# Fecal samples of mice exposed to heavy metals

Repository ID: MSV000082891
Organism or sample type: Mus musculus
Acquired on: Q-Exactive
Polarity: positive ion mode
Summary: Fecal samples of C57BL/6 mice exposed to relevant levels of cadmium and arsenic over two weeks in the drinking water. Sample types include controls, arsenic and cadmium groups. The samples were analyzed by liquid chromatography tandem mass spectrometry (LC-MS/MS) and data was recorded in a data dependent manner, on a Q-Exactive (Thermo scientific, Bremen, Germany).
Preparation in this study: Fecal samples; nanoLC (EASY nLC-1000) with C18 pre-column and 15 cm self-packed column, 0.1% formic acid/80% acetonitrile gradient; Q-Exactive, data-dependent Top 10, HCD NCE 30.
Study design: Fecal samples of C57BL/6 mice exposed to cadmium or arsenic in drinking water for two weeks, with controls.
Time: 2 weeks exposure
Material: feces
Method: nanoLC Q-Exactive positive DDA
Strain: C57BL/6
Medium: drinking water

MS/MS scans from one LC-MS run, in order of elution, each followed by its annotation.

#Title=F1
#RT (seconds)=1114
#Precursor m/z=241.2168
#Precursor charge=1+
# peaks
57.0709 | 65 "C4H9+ (loss of C11H20O2)",
69.0708 | 79 "C5H9+ (loss of C10H20O2)",
81.0707 | 93 "C6H9+ (loss of C9H20O2)",
83.0864 | 64 "C6H11+ (loss of C9H18O2)",
93.0707 | 52 "C7H9+ (loss of C8H20O2)",
95.0863 | 98 "C7H11+ (loss of C8H18O2)",
97.1021 | 49 "C7H13+ (loss of C8H16O2)",
109.1019 | 100 "C8H13+ (loss of C7H16O2)",
123.1173 | 68 "C9H15+ (loss of C6H14O2)",
135.1176 | 48,
149.1328 | 67,
223.1702 | 52,
225.0438 | 77,
241.2169 | 46 "C15H29O2+ precursor"
Assignment: Likely formula C15H28O2 ([M+H]+, ion C15H29O2+). Likely class: Fatty Acyls.

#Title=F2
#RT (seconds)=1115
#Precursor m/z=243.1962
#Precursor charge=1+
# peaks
69.0707 | 15 "C5H9+ (loss of C9H18O3)",
71.0864 | 54 "C5H11+ (loss of C9H16O3)",
81.0706 | 24 "C6H9+ (loss of C8H18O3)",
83.0862 | 21 "C6H11+ (loss of C8H16O3)",
95.0862 | 37 "C7H11+ (loss of C7H16O3)",
97.1019 | 21 "C7H13+ (loss of C7H14O3)",
99.0811 | 100 "C6H11O+ (loss of C8H16O2)",
109.1018 | 40 "C8H13+ (loss of C6H14O3)",
123.1173 | 29 "C9H15+ (loss of C5H12O3)",
133.1015 | 14 "C10H13+ (loss of C4H14O3)",
189.1643 | 31 "C14H21+ (loss of 3 H2O)",
191.1802 | 15,
207.1747 | 14 "C14H23O+ (loss of 2 H2O)",
243.1956 | 12 "C14H27O3+ precursor"
Assignment: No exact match. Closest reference: 9,10-Dihydroxystearic acid, CCCCCCCCC(O)C(O)CCCCCCCC(=O)O ([M+H-H2O]+ 299.2581), shifted by -56.0626 (-C4H8). Ion formula C14H27O3+. The scaffold is a hypothesis.

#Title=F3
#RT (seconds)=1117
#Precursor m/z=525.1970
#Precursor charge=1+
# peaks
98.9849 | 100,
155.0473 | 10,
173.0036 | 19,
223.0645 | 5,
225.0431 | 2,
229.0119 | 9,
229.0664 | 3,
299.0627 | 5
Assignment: Unknown.

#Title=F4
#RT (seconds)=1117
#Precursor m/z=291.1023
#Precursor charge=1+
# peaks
95.0862 | 2,
107.0861 | 2,
121.0290 | 100 "C7H5O2+ (loss of C12H10O)",
149.0970 | 4,
197.0605 | 42 "C13H9O2+ (loss of C6H6O)",
273.1864 | 5,
291.1027 | 52 "C19H15O3+ precursor"
Assignment: Composition C19H15O3+; not identified further. Likely class: Benzene and substituted derivatives.

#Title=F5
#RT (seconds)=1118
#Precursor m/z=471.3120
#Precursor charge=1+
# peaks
55.0553 | 30 "C4H7+",
83.0500 | 28 "C5H7O+",
95.0863 | 21 "C7H11+",
119.0862 | 15 "C9H11+",
149.0966 | 100 "C10H13O+",
161.1328 | 19 "C12H17+",
185.1333 | 44 "C14H17+",
199.1488 | 17 "C15H19+",
233.1544 | 14 "C15H21O2+",
341.2484 | 23 "C23H33O2+ (loss of C6H10O3)",
343.2648 | 17 "C23H35O2+ (loss of C6H8O3)",
407.2957 | 15 "C28H39O2+ (loss of CH2O2 + H2O)",
425.3047 | 17,
453.3018 | 16 "C29H41O4+ (loss of H2O)"
Assignment: Composition C29H43O5+; not identified further.

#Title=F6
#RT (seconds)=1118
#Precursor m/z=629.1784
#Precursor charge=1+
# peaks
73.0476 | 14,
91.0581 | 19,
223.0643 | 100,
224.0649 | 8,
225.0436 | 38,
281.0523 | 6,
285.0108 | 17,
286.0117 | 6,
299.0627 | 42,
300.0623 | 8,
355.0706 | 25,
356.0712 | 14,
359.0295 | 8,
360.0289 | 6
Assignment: No annotation.

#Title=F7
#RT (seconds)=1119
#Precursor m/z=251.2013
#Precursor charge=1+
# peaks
59.0502 | 27 "C3H7O+ (loss of C13H20O)",
67.0552 | 73 "C5H7+ (loss of C11H20O2)",
81.0707 | 100 "C6H9+ (loss of C10H18O2)",
95.0863 | 73 "C7H11+ (loss of C9H16O2)",
98.9849 | 45,
107.0862 | 24 "C8H11+ (loss of C8H16O2)",
109.1018 | 43 "C8H13+ (loss of C8H14O2)",
121.1018 | 46 "C9H13+ (loss of C7H14O2)",
123.1175 | 32 "C9H15+ (loss of C7H12O2)",
135.1173 | 37 "C10H15+ (loss of C6H12O2)",
137.1334 | 24 "C10H17+ (loss of C6H10O2)",
149.0961 | 23 "C10H13O+ (loss of C6H14O)",
163.1124 | 33 "C11H15O+ (loss of C5H12O)",
251.2016 | 44 "C16H27O2+ precursor"
Assignment: Likely formula C16H26O2 ([M+H]+, ion C16H27O2+).

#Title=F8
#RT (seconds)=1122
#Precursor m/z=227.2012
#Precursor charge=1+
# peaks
57.0709 | 30 "C4H9+ (loss of C10H18O2)",
69.0708 | 73 "C5H9+ (loss of C9H18O2)",
81.0708 | 36 "C6H9+ (loss of C8H18O2)",
83.0864 | 40 "C6H11+ (loss of C8H16O2)",
85.0655 | 32 "C5H9O+ (loss of C9H18O)",
95.0862 | 100 "C7H11+ (loss of C7H16O2)",
107.0861 | 37 "C8H11+ (loss of C6H16O2)",
109.1018 | 75 "C8H13+ (loss of C6H14O2)",
121.1016 | 81 "C9H13+ (loss of C5H14O2)",
123.1174 | 43 "C9H15+ (loss of C5H12O2)",
135.1174 | 70,
149.1330 | 52 "C11H17+ (loss of C3H10O2)",
151.1485 | 61 "C11H19+ (loss of C3H8O2)",
191.1799 | 51 "C14H23+ (loss of 2 H2O)"
Assignment: Likely formula C14H26O2 ([M+H]+, ion C14H27O2+). Likely class: Fatty Acyls.

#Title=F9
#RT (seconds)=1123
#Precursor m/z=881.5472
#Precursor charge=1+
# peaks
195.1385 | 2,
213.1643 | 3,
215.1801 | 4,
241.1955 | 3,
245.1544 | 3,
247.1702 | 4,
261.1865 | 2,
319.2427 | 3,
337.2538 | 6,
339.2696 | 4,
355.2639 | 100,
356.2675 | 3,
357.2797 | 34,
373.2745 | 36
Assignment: Unknown.

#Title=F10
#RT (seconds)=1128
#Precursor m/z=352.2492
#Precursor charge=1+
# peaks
71.0864 | 28 "C5H11+",
83.0864 | 9 "C6H11+",
97.1019 | 22 "C7H13+",
99.0812 | 25 "C6H11O+",
107.0859 | 10 "C8H11+",
125.0966 | 35 "C8H13O+",
143.1072 | 7 "C8H15O2+",
182.1546 | 25 "C11H20NO+ (loss of C9H14O3)",
189.1125 | 11 "C9H17O4+ (loss of C11H17N)",
218.1548 | 8 "C14H20NO+ (loss of C6H14O3)",
236.1653 | 53 "C14H22NO2+ (loss of C6H12O2)",
254.1754 | 16 "C14H24NO3+ (loss of C6H10O)",
334.2389 | 100 "C20H32NO3+ (loss of H2O)",
352.2504 | 20 "C20H34NO4+ precursor"
Assignment: Composition C20H34NO4+; not identified further. Likely class: Fatty Acyls.

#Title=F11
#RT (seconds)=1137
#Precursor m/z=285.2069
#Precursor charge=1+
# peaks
57.0708 | 23 "C4H9+",
67.0552 | 26 "C5H7+",
69.0709 | 29 "C5H9+",
71.0864 | 26 "C5H11+",
81.0707 | 56 "C6H9+",
83.0864 | 55 "C6H11+",
95.0862 | 100 "C7H11+ (loss of C9H18O4)",
97.1019 | 51 "C7H13+ (loss of C9H16O4)",
109.1019 | 69 "C8H13+ (loss of C8H16O4)",
113.0239 | 27 "C5H5O3+ (loss of C11H24O)",
123.1176 | 30 "C9H15+ (loss of C7H14O4)",
173.0035 | 39,
189.1644 | 30 "C14H21+ (loss of C2H8O4)",
267.1962 | 24 "C16H27O3+ (loss of H2O)"
Assignment: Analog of Neodihydroprotolichesterinic acid (CC1C(=O)OC(CCCCCCCCCC(C)(C)C)C1C(=O)O); mass difference -42.0470, -C3H6. Likely C16H28O4, observed as [M+H]+. The link is tentative.

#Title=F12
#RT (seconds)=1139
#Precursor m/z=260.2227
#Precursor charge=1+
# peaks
67.0553 | 18 "C5H7+ (loss of C9H23NO3)",
81.0708 | 46 "C6H9+ (loss of C8H21NO3)",
83.0864 | 34 "C6H11+ (loss of C8H19NO3)",
95.0863 | 82 "C7H11+ (loss of C7H19NO3)",
97.1019 | 55 "C7H13+ (loss of C7H17NO3)",
109.1018 | 83 "C8H13+ (loss of C6H17NO3)",
121.1015 | 12 "C9H13+ (loss of C5H17NO3)",
123.1174 | 65 "C9H15+ (loss of C5H15NO3)",
133.1015 | 18 "C10H13+ (loss of C4H17NO3)",
151.1126 | 14,
179.1801 | 91 "C13H23+ (loss of CH7NO3)",
189.1644 | 75 "C14H21+ (loss of H9NO3)",
207.1753 | 100 "C14H23O+ (loss of 2 H2O + NH3)",
225.1856 | 17 "C14H25O2+ (loss of H2O + NH3)"
Assignment: Level 3: related to the [M+NH4]+ ion of Nephrosteranic acid, CCCCCCCCCCCC1OC(=O)C(C)C1C(=O)O, with -C3H4O (-56.0262 Da). Likely C14H26O3, observed as [M+NH4]+. Treat the relationship as a lead only.

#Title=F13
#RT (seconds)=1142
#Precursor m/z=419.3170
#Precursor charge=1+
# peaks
57.0709 | 28 "C4H9+",
71.0865 | 68 "C5H11+",
85.1021 | 37 "C6H13+",
149.0239 | 100 "C8H5O3+",
209.1541 | 5 "C13H21O2+",
293.1213 | 2,
355.1213 | 3
Assignment: Formula only (level 4): C26H42O4, [M+H]+.

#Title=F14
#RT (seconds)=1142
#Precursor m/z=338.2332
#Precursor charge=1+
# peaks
57.0710 | 5 "C4H9+",
60.0454 | 100 "C2H6NO+",
69.0708 | 5 "C5H9+",
81.0707 | 4 "C6H9+",
83.0863 | 5 "C6H11+",
95.0862 | 4,
97.1019 | 4 "C7H13+",
107.0497 | 18 "C7H7O+",
111.1175 | 4,
123.1175 | 3,
149.0601 | 13 "C9H9O2+ (loss of C10H23NO2)",
167.0708 | 6 "C9H11O3+ (loss of C10H21NO)",
223.0644 | 3,
299.0633 | 7
Assignment: Composition C19H32NO4+; not identified further.

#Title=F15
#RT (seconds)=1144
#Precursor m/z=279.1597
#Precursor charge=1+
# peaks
57.0709 | 29 "C4H9+",
81.0708 | 5 "C6H9+ (loss of C10H14O4)",
86.0973 | 3,
93.0707 | 4,
95.0861 | 6 "C7H11+ (loss of C9H12O4)",
107.0498 | 73 "C7H7O+ (loss of C9H16O3)",
109.1018 | 4 "C8H13+ (loss of C8H10O4)",
121.1018 | 4 "C9H13+ (loss of C7H10O4)",
123.1171 | 4,
135.1173 | 3,
149.0238 | 100 "C8H5O3+ (loss of C8H18O)",
149.0602 | 35 "C9H9O2+ (loss of C7H14O2)",
167.0706 | 10 "C9H11O3+ (loss of C7H12O)",
169.0354 | 4
Assignment: Likely formula C16H22O4 ([M+H]+, ion C16H23O4+).

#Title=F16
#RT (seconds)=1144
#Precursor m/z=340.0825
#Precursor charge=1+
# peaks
57.0708 | 6,
60.0455 | 22 "C2H6NO+",
81.0708 | 6,
95.0862 | 7,
109.1019 | 9,
223.0758 | 58 "C15H11O2+ (loss of C3H3NO4)",
232.0768 | 10 "C16H10NO+ (loss of C2H4O5)",
250.0869 | 61 "C16H12NO2+ (loss of C2H2O4)",
278.0829 | 7 "C17H12NO3+ (loss of CH2O3)",
294.0768 | 8 "C17H12NO4+ (loss of CH2O2)",
312.0871 | 39 "C17H14NO5+ (loss of CO)",
322.0338 | 4,
322.0720 | 100 "C18H12NO5+ (loss of H2O)",
340.0834 | 9 "C18H14NO6+ precursor"
Assignment: Likely formula C18H13NO6 ([M+H]+, ion C18H14NO6+).
Candidates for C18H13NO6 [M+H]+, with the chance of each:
0.18 O=C(O)c1ccc2c(c1)C(=O)N(C(Cc1ccccc1)C(=O)O)C2=O
0.10 3,4-bis(4-hydroxyphenyl)-1H-pyrrole-2,5-dicarboxylic acid, O=C(O)c1[nH]c(C(=O)O)c(-c2ccc(O)cc2)c1-c1ccc(O)cc1
0.72 something else

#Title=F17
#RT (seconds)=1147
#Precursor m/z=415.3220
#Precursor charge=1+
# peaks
81.0708 | 11 "C6H9+",
95.0863 | 10 "C7H11+",
97.1020 | 27 "C7H13+",
107.0863 | 14 "C8H11+",
119.0862 | 25 "C9H11+",
135.1174 | 11 "C10H15+",
145.1022 | 15 "C11H13+",
187.1493 | 18 "C14H19+",
213.1642 | 35 "C16H21+",
241.1950 | 21,
253.1963 | 14 "C19H25+ (loss of C8H18O3)",
254.2040 | 25 "C19H26+•",
255.2116 | 100 "C19H27+ (loss of C8H16O3)",
397.3115 | 80 "C27H41O2+ (loss of H2O)"
Assignment: Composition C27H43O3+; not identified further. Likely class: Steroids and steroid derivatives.

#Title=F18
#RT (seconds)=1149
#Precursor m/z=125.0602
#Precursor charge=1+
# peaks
54.0348 | 38,
55.0187 | 9 "C3H3O+ (loss of C4H6O)",
55.0551 | 32 "C4H7+ (loss of C3H2O2)",
67.0552 | 10 "C5H7+ (loss of C2H2O2)",
69.0344 | 12 "C4H5O+ (loss of C3H4O)",
69.0708 | 31 "C5H9+ (loss of C2O2)",
79.0550 | 54 "C6H7+ (loss of CH2O2)",
81.0708 | 29 "C6H9+ (loss of CO2)",
83.0500 | 31 "C5H7O+ (loss of C2H2O)",
97.0287 | 8 "C5H5O2+ (loss of C2H4)",
97.0655 | 41 "C6H9O+ (loss of CO)",
97.1018 | 8,
107.0861 | 33,
125.0601 | 100 "C7H9O2+ precursor"
Assignment: Composition C7H9O2+; not identified further.

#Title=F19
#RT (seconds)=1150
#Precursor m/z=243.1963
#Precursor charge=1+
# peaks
55.0552 | 13 "C4H7+ (loss of C10H20O3)",
57.0709 | 20 "C4H9+ (loss of C10H18O3)",
67.0551 | 15 "C5H7+ (loss of C9H20O3)",
71.0865 | 26 "C5H11+ (loss of C9H16O3)",
81.0706 | 33 "C6H9+ (loss of C8H18O3)",
83.0864 | 35 "C6H11+ (loss of C8H16O3)",
95.0863 | 100 "C7H11+ (loss of C7H16O3)",
97.1019 | 14 "C7H13+ (loss of C7H14O3)",
109.1018 | 71 "C8H13+ (loss of C6H14O3)",
123.1173 | 23 "C9H15+ (loss of C5H12O3)",
165.1643 | 41 "C12H21+ (loss of C2H6O3)",
179.1075 | 13,
183.1752 | 28 "C12H23O+ (loss of C2H4O2)",
189.1641 | 12 "C14H21+ (loss of 3 H2O)"
Assignment: Composition C14H27O3+; not identified further.
Candidates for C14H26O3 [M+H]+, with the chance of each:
0.15 [(Z)-12-hydroxydodec-9-enyl] acetate, CC(=O)OCCCCCCCCC=CCCO
0.85 something else

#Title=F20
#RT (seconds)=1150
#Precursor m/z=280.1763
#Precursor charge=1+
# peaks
57.0709 | 11 "C4H9+",
81.0707 | 4 "C6H9+ (loss of C6H17NO6)",
89.0241 | 100 "C3H5O3+ (loss of C9H21NO3)",
95.0863 | 6 "C7H11+ (loss of C5H15NO6)",
149.0239 | 25,
150.0272 | 13,
165.0915 | 5 "C10H13O2+ (loss of C2H13NO4)"
Assignment: Composition C12H26NO6+; not identified further.

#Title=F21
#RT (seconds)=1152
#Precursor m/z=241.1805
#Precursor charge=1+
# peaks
57.0709 | 26 "C4H9+ (loss of C10H16O3)",
69.0710 | 26 "C5H9+ (loss of C9H16O3)",
81.0708 | 55 "C6H9+ (loss of C8H16O3)",
83.0863 | 30 "C6H11+ (loss of C8H14O3)",
95.0863 | 44 "C7H11+ (loss of C7H14O3)",
97.1020 | 26 "C7H13+ (loss of C7H12O3)",
99.0813 | 32 "C6H11O+ (loss of C8H14O2)",
107.0864 | 38 "C8H11+ (loss of C6H14O3)",
109.1019 | 26 "C8H13+ (loss of C6H12O3)",
111.0446 | 25,
121.1018 | 45 "C9H13+ (loss of C5H12O3)",
129.0552 | 27,
163.1487 | 100 "C12H19+ (loss of C2H6O3)",
181.1594 | 46 "C12H21O+ (loss of C2H4O2)"
Assignment: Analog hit: 12-Hydroxy lauric acid | O=C(O)CCCCCCCCCCCO | [M+H-H2O]+ | delta +42.0106 | +C2H2O. Ion formula C14H25O3+. Probably an acetyl group added; the site is not known. The scaffold is a hypothesis.

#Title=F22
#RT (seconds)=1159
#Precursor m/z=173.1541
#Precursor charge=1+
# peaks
57.0709 | 38 "C4H9+ (loss of C6H12O2)",
67.0553 | 53 "C5H7+ (loss of C5H14O2)",
69.0707 | 21 "C5H9+ (loss of C5H12O2)",
71.0501 | 29 "C4H7O+ (loss of C6H14O)",
81.0707 | 24 "C6H9+ (loss of C4H12O2)",
85.0655 | 22 "C5H9O+ (loss of C5H12O)",
89.0604 | 61,
95.0861 | 53 "C7H11+ (loss of C3H10O2)",
103.0761 | 46 "C5H11O2+ (loss of C5H10)",
109.0653 | 23,
109.1017 | 100 "C8H13+ (loss of C2H8O2)",
127.0758 | 26,
155.0706 | 23,
173.1541 | 13 "C10H21O2+ precursor"
Assignment: Likely formula C10H20O2 ([M+H]+, ion C10H21O2+).

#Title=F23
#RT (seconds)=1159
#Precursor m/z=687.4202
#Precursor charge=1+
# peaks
86.0972 | 41 "C5H12N+",
116.0713 | 4,
142.0869 | 3,
168.1388 | 4,
186.1496 | 27 "C10H20NO2+",
196.1340 | 100 "C11H18NO2+",
214.1445 | 55 "C11H20NO3+",
226.1083 | 3,
232.1547 | 3,
244.1188 | 15 "C11H18NO5+",
314.1982 | 3,
344.1715 | 7 "C16H26NO7+",
457.2589 | 6 "C22H37N2O8+",
557.3110 | 2
Assignment: Likely formula C33H55N3O11 ([M+NH4]+, ion C33H59N4O11+). Likely class: Peptidomimetics.
Candidates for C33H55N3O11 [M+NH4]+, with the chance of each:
0.20 CC(C)C1OC(=O)C(C(C)C)N(C)C(=O)C(C(C)C)OC(=O)C(C(C)C(=O)O)N(C)C(=O)C(C(C)C)OC(=O)C(C(C)C)N(C)C1=O (in silico)
0.03 CC(C)C1OC(=O)C(C(C)C)N(C)C(=O)C(C(C)C)OC(=O)C(C(C)C)N(C)C(=O)C(C(C)C(=O)O)OC(=O)C(C(C)C)N(C)C1=O (in silico)
0.77 something else

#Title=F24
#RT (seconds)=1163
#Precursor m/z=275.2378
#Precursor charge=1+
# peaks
95.0862 | 32 "C7H11+ (loss of C12H20O)",
107.0862 | 21 "C8H11+ (loss of C11H20O)",
109.1021 | 47 "C8H13+ (loss of C11H18O)",
119.0859 | 11 "C9H11+ (loss of C10H20O)",
121.1017 | 11 "C9H13+ (loss of C10H18O)",
123.1174 | 22 "C9H15+ (loss of C10H16O)",
133.1018 | 19 "C10H13+ (loss of C9H18O)",
135.1172 | 21 "C10H15+ (loss of C9H16O)",
147.1172 | 27 "C11H15+ (loss of C8H16O)",
149.1329 | 29 "C11H17+ (loss of C8H14O)",
201.1642 | 29 "C15H21+ (loss of C4H10O)",
217.1957 | 20 "C16H25+ (loss of C3H6O)",
257.2271 | 100 "C19H29+ (loss of H2O)",
275.2378 | 83 "C19H31O+ precursor"
Assignment: Composition C19H31O+; not identified further.

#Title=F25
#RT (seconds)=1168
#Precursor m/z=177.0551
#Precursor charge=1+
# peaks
59.0501 | 22,
93.0707 | 4,
95.0863 | 4,
101.0609 | 3,
103.0219 | 3,
107.0863 | 4,
121.1018 | 6,
130.0650 | 3,
135.1174 | 4,
145.0287 | 27 "C9H5O2+ (loss of CH4O)",
149.0239 | 100 "C8H5O3+ (loss of C2H4)",
159.0813 | 3,
159.1172 | 6,
177.0554 | 16 "C10H9O3+ precursor"
Assignment: Tentative composition C10H9O3+.

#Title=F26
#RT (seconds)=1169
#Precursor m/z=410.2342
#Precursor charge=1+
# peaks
98.9850 | 4,
199.1701 | 6 "C12H23O2+",
229.1594 | 21 "C16H21O+ (loss of C9H11NO3)",
364.2281 | 100 "C24H30NO2+ (loss of CH2O2)",
365.2327 | 4,
392.2231 | 19 "C25H30NO3+ (loss of H2O)"
Assignment: Likely formula C25H31NO4 ([M+H]+, ion C25H32NO4+).

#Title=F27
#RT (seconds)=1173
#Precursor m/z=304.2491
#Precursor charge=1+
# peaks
55.0553 | 2,
69.0709 | 30 "C5H9+",
71.0501 | 3,
111.1175 | 100 "C8H15+ (loss of C8H19NO4)",
199.1696 | 4
Assignment: Composition C16H34NO4+; not identified further. Likely class: Carboxylic acids and derivatives.

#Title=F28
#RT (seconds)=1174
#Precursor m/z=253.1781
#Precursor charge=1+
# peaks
57.0710 | 23 "C4H9+ (loss of C9H17NaO3)",
67.0553 | 6 "C5H7+ (loss of C8H19NaO3)",
69.0708 | 18 "C5H9+ (loss of C8H17NaO3)",
71.0865 | 17 "C5H11+ (loss of C8H15NaO3)",
81.0709 | 19 "C6H9+ (loss of C7H17NaO3)",
83.0864 | 16 "C6H11+ (loss of C7H15NaO3)",
95.0863 | 31 "C7H11+ (loss of C6H15NaO3)",
97.1020 | 7 "C7H13+ (loss of C6H13NaO3)",
107.0861 | 6 "C8H11+ (loss of C5H15NaO3)",
109.1019 | 16 "C8H13+ (loss of C5H13NaO3)",
123.1174 | 13 "C9H15+ (loss of C4H11NaO3)",
147.1172 | 11 "C11H15+ (loss of C2H11NaO3)",
197.1160 | 10 "C9H18NaO3+ (loss of C4H8)",
253.1787 | 100 "C13H26NaO3+ precursor"
Assignment: Likely formula C13H26O3 ([M+Na]+, ion C13H26NaO3+). Another ion of the same compound would help confirm this.

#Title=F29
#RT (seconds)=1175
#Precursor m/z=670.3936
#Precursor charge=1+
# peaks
86.0973 | 77 "C5H12N+",
116.0713 | 4 "C5H10NO2+",
142.0872 | 4,
168.1395 | 8 "C10H18NO+",
186.1496 | 36 "C10H20NO2+",
196.1340 | 100 "C11H18NO2+",
198.1137 | 7 "C10H16NO3+",
214.1445 | 53 "C11H20NO3+",
226.1084 | 11 "C11H16NO4+",
244.1180 | 13,
326.1621 | 5 "C16H24NO6+",
344.1711 | 11 "C16H26NO7+",
457.2554 | 6 "C22H37N2O8+",
539.2948 | 2
Assignment: Likely formula C33H55N3O11 ([M+H]+, ion C33H56N3O11+).
Candidates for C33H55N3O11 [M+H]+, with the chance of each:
0.18 CC(C)C1OC(=O)C(C(C)C)N(C)C(=O)C(C(C)C)OC(=O)C(C(C)C(=O)O)N(C)C(=O)C(C(C)C)OC(=O)C(C(C)C)N(C)C1=O (in silico)
0.82 something else

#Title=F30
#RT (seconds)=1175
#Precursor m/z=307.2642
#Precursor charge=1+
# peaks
69.0706 | 6 "C5H9+",
81.0708 | 10 "C6H9+",
85.0656 | 54 "C5H9O+",
95.0863 | 15 "C7H11+",
105.0703 | 5 "C8H9+",
109.1019 | 12 "C8H13+ (loss of C12H22O2)",
111.0811 | 100 "C7H11O+ (loss of C13H24O)",
149.0969 | 4 "C10H13O+ (loss of C10H22O)",
191.1432 | 5 "C13H19O+ (loss of C7H16O)",
211.0277 | 16,
225.0435 | 14,
227.0226 | 23,
289.1823 | 4,
289.2530 | 5 "C20H33O+ (loss of H2O)"
Assignment: Composition C20H35O2+; not identified further.

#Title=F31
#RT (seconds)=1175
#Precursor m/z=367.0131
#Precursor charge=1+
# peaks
69.0707 | 2,
95.0864 | 3,
97.1020 | 2,
121.1018 | 2,
123.0813 | 2,
287.0560 | 100 "C15H11O6+ (loss of SO3)",
349.0024 | 37 "C15H9O8S+ (loss of H2O)",
367.0128 | 18 "C15H11O9S+ precursor"
Assignment: Likely formula C15H10O9S ([M+H]+, ion C15H11O9S+).

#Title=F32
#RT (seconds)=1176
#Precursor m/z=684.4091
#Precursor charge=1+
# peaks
86.0973 | 85 "C5H12N+",
112.0764 | 11 "C6H10NO+",
130.0870 | 8 "C6H12NO2+",
132.1025 | 9 "C6H14NO2+",
168.1382 | 4,
186.1499 | 60 "C10H20NO2+",
194.1180 | 10 "C11H16NO2+",
196.1340 | 100 "C11H18NO2+",
214.1445 | 87 "C11H20NO3+",
240.1232 | 19 "C12H18NO4+",
258.1351 | 22 "C12H20NO5+",
314.1973 | 11 "C16H28NO5+",
325.2141 | 4,
358.1875 | 11 "C17H28NO7+"
Assignment: Composition C34H58N3O11+; not identified further. Likely class: Peptidomimetics.

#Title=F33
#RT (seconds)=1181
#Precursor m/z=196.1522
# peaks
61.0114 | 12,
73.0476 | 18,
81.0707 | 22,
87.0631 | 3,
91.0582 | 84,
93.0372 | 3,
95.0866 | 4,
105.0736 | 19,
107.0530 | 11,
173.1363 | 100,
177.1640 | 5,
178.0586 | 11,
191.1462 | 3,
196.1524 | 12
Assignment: No annotation.
